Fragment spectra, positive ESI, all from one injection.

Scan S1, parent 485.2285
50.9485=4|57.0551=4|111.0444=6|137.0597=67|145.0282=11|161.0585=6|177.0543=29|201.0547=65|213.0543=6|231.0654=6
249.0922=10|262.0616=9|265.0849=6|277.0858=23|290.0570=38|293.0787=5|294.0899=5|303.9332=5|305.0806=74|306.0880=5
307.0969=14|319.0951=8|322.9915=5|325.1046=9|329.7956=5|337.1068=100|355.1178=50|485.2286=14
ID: Unknown. RT = 113 s

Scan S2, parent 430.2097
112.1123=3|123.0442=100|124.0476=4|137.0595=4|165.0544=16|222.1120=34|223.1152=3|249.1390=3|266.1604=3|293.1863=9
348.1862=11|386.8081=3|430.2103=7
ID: No confident match or formula. RT = 115 s

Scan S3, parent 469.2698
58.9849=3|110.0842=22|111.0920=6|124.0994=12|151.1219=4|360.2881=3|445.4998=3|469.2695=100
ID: Unknown. RT = 145 s

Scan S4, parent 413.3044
69.0705=4 <C5H9+>|81.0703=8 <C6H9+>|93.0703=3 <C7H9+>|95.0862=3 <C7H11+>|111.0442=3 <C6H7O2+>|119.0852=3 <C9H11+>|125.0965=5 <C8H13O+>|131.0858=4 <C10H11+>|133.1012=5 <C10H13+>|139.1115=5 <C9H15O+>
143.0845=5|145.1008=4 <C11H13+>|157.1010=12 <C12H13+>|159.1167=5 <C12H15+>|163.1114=5 <C11H15O+>|165.1270=4 <C11H17O+>|167.1070=3 <C10H15O2+>|171.1163=6 <C13H15+>|213.1636=27 <C16H21+>|229.1567=3
231.1723=6|251.1779=3|269.1882=3|278.1432=3|395.2932=8|395.3484=3|413.3048=100 <precursor>
ID: The ion is C27H41O3+. RT = 145 s

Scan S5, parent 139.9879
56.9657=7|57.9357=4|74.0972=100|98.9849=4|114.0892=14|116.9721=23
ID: Unknown. RT = 150 s

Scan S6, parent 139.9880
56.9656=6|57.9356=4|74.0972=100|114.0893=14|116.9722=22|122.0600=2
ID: Not annotated. RT = 158 s

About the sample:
Species: Solanum tuberosum
Mass spectrometer: Orbitrap
Extract: methanol with 1% acetic acid
Material: tuber skin (periderm)
